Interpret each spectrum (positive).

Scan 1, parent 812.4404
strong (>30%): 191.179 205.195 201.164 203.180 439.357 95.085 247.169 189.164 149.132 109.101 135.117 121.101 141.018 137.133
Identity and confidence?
Ion C41H66NO15+, likely [M+NH4]+ of C41H62O15; structure open. Class: Prenol lipids. Estimated probability 0.93. Elutes at 5.8 min.
Peak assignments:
  439.357 = C30H47O2+
  247.169 = C16H23O2+
  205.195 = C15H25+
  203.180 = C15H23+
  201.164 = C15H21+
  191.179 = C14H23+
  189.164 = C14H21+
  149.132 = C11H17+
  141.018 = C6H5O4+
  137.133 = C10H17+
  135.117 = C10H15+
  121.101 = C9H13+
  109.101 = C8H13+
  95.085 = C7H11+
Candidates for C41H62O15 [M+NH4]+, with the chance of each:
  Betavulgaroside IV, CC1(C)CCC2(C(=O)O)CCC3(C)C(=CCC4C5(C)CCC(OC6OC(C(=O)O)C(O)C(OC(OCC(=O)O)C(O)C(=O)O)C6O)C(C)(C)C5CCC43C)C2C1 43%
  CC1C(OC2OC(C(=O)O)C(O)C(O)C2OC2OC(C(=O)O)C(O)C(O)C2O)CCC2(C)C1CCC1(C)C2CC=C2C3CC(C)(C(=O)O)CCC3(C)CCC21C 7%
  something else 50%

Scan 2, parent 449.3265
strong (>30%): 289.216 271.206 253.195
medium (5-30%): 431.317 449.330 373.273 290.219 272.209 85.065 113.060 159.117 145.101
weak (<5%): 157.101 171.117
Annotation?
Ion C27H45O5+, likely [M+H]+ of C27H44O5; structure open. Class: Steroids and steroid derivatives. Estimated probability 0.99. Elutes at 5.7 min.
Peak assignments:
  449.330 = precursor
  431.317 = C27H43O4+ (loss of H2O)
  373.273 = C24H37O3+ (loss of C3H8O2)
  289.216 = C19H29O2+
  271.206 = C19H27O+
  159.117 = C12H15+
  157.101 = C12H13+
  145.101 = C11H13+
  113.060 = C6H9O2+
  85.065 = C5H9O+

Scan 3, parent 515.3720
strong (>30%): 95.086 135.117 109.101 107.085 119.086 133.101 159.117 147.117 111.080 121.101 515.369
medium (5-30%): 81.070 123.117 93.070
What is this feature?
Ion formula C32H51O5+; adduct and structure open. Class: Prenol lipids. Estimated probability 1.00. Elutes at 5.8 min.
Peak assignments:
  515.369 = precursor
  159.117 = C12H15+
  147.117 = C11H15+
  135.117 = C10H15+
  133.101 = C10H13+
  123.117 = C9H15+
  121.101 = C9H13+
  119.086 = C9H11+
  111.080 = C7H11O+
  109.101 = C8H13+
  107.085 = C8H11+
  95.086 = C7H11+
  93.070 = C7H9+
  81.070 = C6H9+

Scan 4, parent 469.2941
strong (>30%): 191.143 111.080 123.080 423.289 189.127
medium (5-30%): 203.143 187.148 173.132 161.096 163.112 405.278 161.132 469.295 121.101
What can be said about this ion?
Ion formula C29H41O5+; adduct and structure open. Estimated probability 0.99. Elutes at 5.8 min.
Peak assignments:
  469.295 = precursor
  423.289 = C28H39O3+ (loss of CH2O2)
  405.278 = C28H37O2+ (loss of CH2O2 + H2O)
  203.143 = C14H19O+
  191.143 = C13H19O+
  189.127 = C13H17O+
  187.148 = C14H19+
  173.132 = C13H17+
  163.112 = C11H15O+
  161.132 = C12H17+
  161.096 = C11H13O+
  123.080 = C8H11O+
  121.101 = C9H13+
  111.080 = C7H11O+

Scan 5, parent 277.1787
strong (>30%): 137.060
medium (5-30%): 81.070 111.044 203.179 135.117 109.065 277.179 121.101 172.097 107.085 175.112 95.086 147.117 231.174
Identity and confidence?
Ion formula C17H25O3+; adduct and structure open. Estimated probability 1.00. Elutes at 5.8 min.
Peak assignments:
  277.179 = precursor
  231.174 = C16H23O+ (loss of CH2O2)
  203.179 = C15H23+ (loss of C2H2O3)
  175.112 = C12H15O+
  147.117 = C11H15+
  137.060 = C8H9O2+
  135.117 = C10H15+
  121.101 = C9H13+
  111.044 = C6H7O2+
  109.065 = C7H9O+
  107.085 = C8H11+
  95.086 = C7H11+
  81.070 = C6H9+

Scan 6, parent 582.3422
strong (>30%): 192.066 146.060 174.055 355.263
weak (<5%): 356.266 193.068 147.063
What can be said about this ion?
Ion C34H48NO7+, likely [M+H]+ of C34H47NO7; structure open. Class: Steroids and steroid derivatives. Estimated probability 0.96. Elutes at 5.9 min.
Peak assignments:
  355.263 = C24H35O2+
  192.066 = C10H10NO3+
  174.055 = C10H8NO2+
  146.060 = C9H8NO+
Candidates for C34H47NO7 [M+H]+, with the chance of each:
  CC(CCC(=O)O)C1CCC2C3C(O)CC4CC(OC(=O)CC5C(=O)Nc6ccccc65)CCC4(C)C3CC(O)C12C (in silico) 17%
  something else 83%

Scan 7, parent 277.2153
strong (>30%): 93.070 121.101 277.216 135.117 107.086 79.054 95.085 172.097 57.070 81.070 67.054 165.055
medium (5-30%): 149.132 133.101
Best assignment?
Ion formula C18H29O2+; adduct and structure open. Class: Fatty Acyls. Estimated probability 1.00. Elutes at 5.9 min.
Peak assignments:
  277.216 = precursor
  149.132 = C11H17+
  135.117 = C10H15+
  133.101 = C10H13+
  121.101 = C9H13+
  107.086 = C8H11+
  95.085 = C7H11+
  93.070 = C7H9+
  81.070 = C6H9+
  79.054 = C6H7+
  67.054 = C5H7+
  57.070 = C4H9+

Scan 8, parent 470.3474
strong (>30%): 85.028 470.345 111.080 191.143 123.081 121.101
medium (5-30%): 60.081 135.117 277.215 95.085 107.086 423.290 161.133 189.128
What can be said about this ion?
Fragments are those of a acylcarnitine. Mass fits CAR 19:2;O2, C26H47NO6, as [M+H]+. Elutes at 5.8 min.
Peak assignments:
  470.345 = precursor
  277.215 = C18H29O2+
  191.143 = C13H19O+
  189.128 = C13H17O+
  161.133 = C12H17+
  135.117 = C10H15+
  123.081 = C8H11O+
  121.101 = C9H13+
  111.080 = C7H11O+
  107.086 = C8H11+
  95.085 = C7H11+
  85.028 = C4H5O2+
  60.081 = C3H10N+

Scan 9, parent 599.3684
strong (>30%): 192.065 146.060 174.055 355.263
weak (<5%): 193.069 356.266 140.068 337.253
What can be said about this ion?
Ion C34H51N2O7+, likely [M+NH4]+ of C34H47NO7; structure open. Class: Steroids and steroid derivatives. Estimated probability 0.98. Elutes at 5.9 min.
Peak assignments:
  355.263 = C24H35O2+
  192.065 = C10H10NO3+
  174.055 = C10H8NO2+
  146.060 = C9H8NO+
Candidates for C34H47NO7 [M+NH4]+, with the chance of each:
  CC(CCC(=O)O)C1CCC2C3C(O)CC4CC(OC(=O)CC5C(=O)Nc6ccccc65)CCC4(C)C3CC(O)C12C (in silico) 15%
  something else 85%

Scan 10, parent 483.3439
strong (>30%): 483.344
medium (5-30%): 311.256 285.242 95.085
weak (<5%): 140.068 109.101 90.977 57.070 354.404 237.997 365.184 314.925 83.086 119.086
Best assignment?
Ion formula C29H48NaO4+; adduct and structure open. Another ion of the same compound would help confirm this. Estimated probability 0.94. Elutes at 5.9 min.
Peak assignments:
  483.344 = precursor
  311.256 = C17H36NaO3+
  285.242 = C17H33O3+
  119.086 = C9H11+
  109.101 = C8H13+
  95.085 = C7H11+
  83.086 = C6H11+
  57.070 = C4H9+

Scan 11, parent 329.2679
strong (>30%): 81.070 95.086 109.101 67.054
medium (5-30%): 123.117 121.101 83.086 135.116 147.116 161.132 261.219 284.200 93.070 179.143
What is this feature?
Ion C19H37O4+, likely [M+H]+ of C19H36O4; structure open. Estimated probability 0.83. Elutes at 5.7 min.
Peak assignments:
  179.143 = C12H19O+
  161.132 = C12H17+
  147.116 = C11H15+
  135.116 = C10H15+
  123.117 = C9H15+
  121.101 = C9H13+
  109.101 = C8H13+
  95.086 = C7H11+
  93.070 = C7H9+
  83.086 = C6H11+
  81.070 = C6H9+
  67.054 = C5H7+

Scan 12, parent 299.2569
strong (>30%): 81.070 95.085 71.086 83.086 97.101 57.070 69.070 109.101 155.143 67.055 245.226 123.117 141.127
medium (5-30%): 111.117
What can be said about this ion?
Ion formula C18H35O3+; adduct and structure open. Class: Fatty Acyls. Estimated probability 1.00. Elutes at 5.9 min.
Peak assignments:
  245.226 = C18H29+ (loss of 3 H2O)
  155.143 = C10H19O+
  141.127 = C9H17O+
  123.117 = C9H15+
  111.117 = C8H15+
  109.101 = C8H13+
  97.101 = C7H13+
  95.085 = C7H11+
  83.086 = C6H11+
  81.070 = C6H9+
  71.086 = C5H11+
  69.070 = C5H9+
  67.055 = C5H7+
  57.070 = C4H9+

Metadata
Source: Mus musculus
Instrument: Q Exactive
Preparation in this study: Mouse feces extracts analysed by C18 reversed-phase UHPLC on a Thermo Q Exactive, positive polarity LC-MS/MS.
Sample metadata: material: feces; genotype: wild type; medium: normal chow diet
Project: SEED - Fpr1
Tags: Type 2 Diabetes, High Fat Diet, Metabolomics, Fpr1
